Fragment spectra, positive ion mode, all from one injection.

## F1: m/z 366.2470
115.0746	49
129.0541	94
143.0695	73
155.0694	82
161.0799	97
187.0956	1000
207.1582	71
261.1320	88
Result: Ion C17H36NO7+, likely [M+NH4]+ of C17H32O7; structure open. It comes off at 8.2 min.
Assigned peaks: m/z 115.0746 C6H11O2+; m/z 129.0541 C6H9O3+; m/z 143.0695 C7H11O3+; m/z 155.0694 C8H11O3+; m/z 161.0799 C7H13O4+; m/z 187.0956 C9H15O4+; m/z 207.1582 C10H23O4+
Chance of each structure for C17H32O7 [M+NH4]+: CCCCOCCOCCOCCOC(=O)CCCCC(=O)OC (in silico) (0.15); other (0.85)

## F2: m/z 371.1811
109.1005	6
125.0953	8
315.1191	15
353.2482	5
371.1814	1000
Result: Composition C20H28NaO5+; not identified further. It comes off at 9.5 min.
Assigned peaks: m/z 109.1005 C8H13+; m/z 125.0953 C8H13O+; m/z 315.1191 C16H20NaO5+ loss of C4H8; m/z 371.1814 precursor

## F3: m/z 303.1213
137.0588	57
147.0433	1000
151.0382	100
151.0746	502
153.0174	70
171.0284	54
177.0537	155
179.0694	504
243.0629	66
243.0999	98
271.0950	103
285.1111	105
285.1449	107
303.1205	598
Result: Ion C17H19O5+, likely [M+H]+ of C17H18O5; structure open. It comes off at 6.2 min.
Assigned peaks: m/z 137.0588 C8H9O2+; m/z 147.0433 C9H7O2+; m/z 151.0382 C8H7O3+; m/z 151.0746 C9H11O2+; m/z 153.0174 C7H5O4+; m/z 171.0284 C7H7O5+; m/z 177.0537 C10H9O3+; m/z 179.0694 C10H11O3+; m/z 243.0999 C15H15O3+ loss of C2H4O2; m/z 271.0950 C16H15O4+ loss of CH4O; m/z 285.1111 C17H17O4+ loss of H2O; m/z 303.1205 precursor
Chance of each structure for C17H18O5 [M+H]+: 1,2-bis(4-hydroxy-3-methoxyphenyl)propan-1-one, COc1cc(C(=O)C(C)c2ccc(O)c(OC)c2)ccc1O (0.17); other (0.83)

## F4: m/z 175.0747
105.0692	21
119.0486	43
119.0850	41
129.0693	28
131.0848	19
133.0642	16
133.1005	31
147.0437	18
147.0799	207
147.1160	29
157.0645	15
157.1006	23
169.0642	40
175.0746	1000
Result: Composition C11H11O2+; not identified further. It comes off at 5.7 min.
Assigned peaks: m/z 105.0692 C8H9+ loss of C3H2O2; m/z 119.0486 C8H7O+ loss of C3H4O; m/z 119.0850 C9H11+ loss of C2O2; m/z 129.0693 C10H9+ loss of CH2O2; m/z 131.0848 C10H11+ loss of CO2; m/z 133.0642 C9H9O+ loss of C2H2O; m/z 147.0437 C9H7O2+ loss of C2H4; m/z 147.0799 C10H11O+ loss of CO; m/z 157.0645 C11H9O+ loss of H2O; m/z 175.0746 precursor

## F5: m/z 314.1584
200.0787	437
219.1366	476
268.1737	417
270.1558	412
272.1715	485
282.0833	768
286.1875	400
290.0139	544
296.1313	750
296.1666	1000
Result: Not annotated. It comes off at 8.1 min.

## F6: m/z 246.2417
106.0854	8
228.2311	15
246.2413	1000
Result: Composition C14H32NO2+; not identified further. Likely class: Fatty Acyls. It comes off at 6.1 min.
Assigned peaks: m/z 228.2311 C14H30NO+ loss of H2O; m/z 246.2413 precursor

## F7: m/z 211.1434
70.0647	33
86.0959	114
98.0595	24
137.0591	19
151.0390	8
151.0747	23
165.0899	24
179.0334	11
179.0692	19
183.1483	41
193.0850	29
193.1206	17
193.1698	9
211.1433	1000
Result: Composition C11H19N2O2+; not identified further. Likely class: Carboxylic acids and derivatives. It comes off at 3.8 min.
Assigned peaks: m/z 70.0647 C4H8N+; m/z 86.0959 C5H12N+; m/z 98.0595 C5H8NO+; m/z 137.0591 C8H9O2+ loss of C3H10N2; m/z 151.0747 C9H11O2+ loss of C2H8N2; m/z 165.0899 C10H13O2+ loss of CH6N2; m/z 183.1483 C10H19N2O+ loss of CO; m/z 211.1433 precursor

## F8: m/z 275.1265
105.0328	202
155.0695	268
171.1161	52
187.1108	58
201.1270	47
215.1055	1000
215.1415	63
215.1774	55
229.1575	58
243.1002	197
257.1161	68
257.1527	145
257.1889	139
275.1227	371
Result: Composition C16H19O4+; not identified further. It comes off at 8.4 min.
Assigned peaks: m/z 105.0328 C7H5O+; m/z 155.0695 C8H11O3+; m/z 171.1161 C13H15+; m/z 187.1108 C13H15O+ loss of C3H4O3; m/z 201.1270 C14H17O+ loss of C2H2O3; m/z 215.1055 C14H15O2+ loss of C2H4O2; m/z 243.1002 C15H15O3+ loss of CH4O; m/z 257.1161 C16H17O3+ loss of H2O

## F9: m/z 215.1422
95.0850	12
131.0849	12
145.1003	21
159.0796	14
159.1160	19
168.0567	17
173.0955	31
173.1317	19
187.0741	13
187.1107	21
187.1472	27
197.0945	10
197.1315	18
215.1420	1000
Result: Composition C15H19O+; not identified further. It comes off at 9.3 min.
Assigned peaks: m/z 95.0850 C7H11+; m/z 131.0849 C10H11+ loss of C5H8O; m/z 145.1003 C11H13+ loss of C4H6O; m/z 159.0796 C11H11O+ loss of C4H8; m/z 159.1160 C12H15+ loss of C3H4O; m/z 173.0955 C12H13O+ loss of C3H6; m/z 173.1317 C13H17+ loss of C2H2O; m/z 187.1107 C13H15O+ loss of C2H4; m/z 187.1472 C14H19+ loss of CO; m/z 197.1315 C15H17+ loss of H2O; m/z 215.1420 precursor

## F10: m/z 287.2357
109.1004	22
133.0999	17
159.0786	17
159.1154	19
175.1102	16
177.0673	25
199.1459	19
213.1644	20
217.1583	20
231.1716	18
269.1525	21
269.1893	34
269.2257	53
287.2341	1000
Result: Composition C20H31O+; not identified further. It comes off at 10.7 min.
Assigned peaks: m/z 109.1004 C8H13+; m/z 133.0999 C10H13+; m/z 159.1154 C12H15+; m/z 175.1102 C12H15O+; m/z 217.1583 C15H21O+ loss of C5H10; m/z 269.2257 C20H29+ loss of H2O; m/z 287.2341 precursor

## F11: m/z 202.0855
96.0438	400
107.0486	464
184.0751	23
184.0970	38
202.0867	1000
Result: Tentative composition C12H12NO2+. It comes off at 1.3 min.
Assigned peaks: m/z 96.0438 C5H6NO+; m/z 107.0486 C7H7O+ loss of C5H5NO; m/z 184.0751 C12H10NO+ loss of H2O; m/z 202.0867 precursor

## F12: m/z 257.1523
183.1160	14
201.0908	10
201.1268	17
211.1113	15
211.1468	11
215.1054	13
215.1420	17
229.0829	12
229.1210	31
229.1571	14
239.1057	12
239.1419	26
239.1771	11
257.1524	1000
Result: Composition C17H21O2+; not identified further. It comes off at 8.9 min.
Assigned peaks: m/z 183.1160 C14H15+ loss of C3H6O2; m/z 201.0908 C13H13O2+ loss of C4H8; m/z 201.1268 C14H17O+ loss of C3H4O; m/z 211.1113 C15H15O+ loss of C2H6O; m/z 211.1468 C16H19+ loss of CH2O2; m/z 215.1054 C14H15O2+ loss of C3H6; m/z 215.1420 C15H19O+ loss of C2H2O; m/z 229.1210 C15H17O2+ loss of C2H4; m/z 229.1571 C16H21O+ loss of CO; m/z 239.1419 C17H19O+ loss of H2O; m/z 257.1524 precursor

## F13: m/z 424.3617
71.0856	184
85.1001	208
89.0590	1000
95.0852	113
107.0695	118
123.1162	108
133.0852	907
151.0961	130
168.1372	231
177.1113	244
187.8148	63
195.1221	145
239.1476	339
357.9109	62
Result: Composition C22H50NO6+; not identified further. It comes off at 10.9 min.
Assigned peaks: m/z 71.0856 C5H11+; m/z 85.1001 C6H13+; m/z 95.0852 C7H11+; m/z 107.0695 C4H11O3+; m/z 123.1162 C9H15+; m/z 151.0961 C6H15O4+; m/z 168.1372 C10H18NO+; m/z 195.1221 C8H19O5+; m/z 239.1476 C10H23O6+

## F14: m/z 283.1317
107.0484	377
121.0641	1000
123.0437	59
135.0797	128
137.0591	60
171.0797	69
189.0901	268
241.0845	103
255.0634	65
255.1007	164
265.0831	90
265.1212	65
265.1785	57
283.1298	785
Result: Composition C18H19O3+; not identified further. It comes off at 6.7 min.
Assigned peaks: m/z 107.0484 C7H7O+; m/z 121.0641 C8H9O+; m/z 123.0437 C7H7O2+; m/z 135.0797 C9H11O+; m/z 137.0591 C8H9O2+; m/z 171.0797 C12H11O+; m/z 189.0901 C12H13O2+ loss of C6H6O; m/z 241.0845 C15H13O3+ loss of C3H6; m/z 255.1007 C16H15O3+ loss of C2H4; m/z 265.1212 C18H17O2+ loss of H2O; m/z 283.1298 precursor

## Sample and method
Source given for the study: environmental samples
Instrument: LTQ Orbitrap Elite
Material: sea spray aerosol on filter
Study: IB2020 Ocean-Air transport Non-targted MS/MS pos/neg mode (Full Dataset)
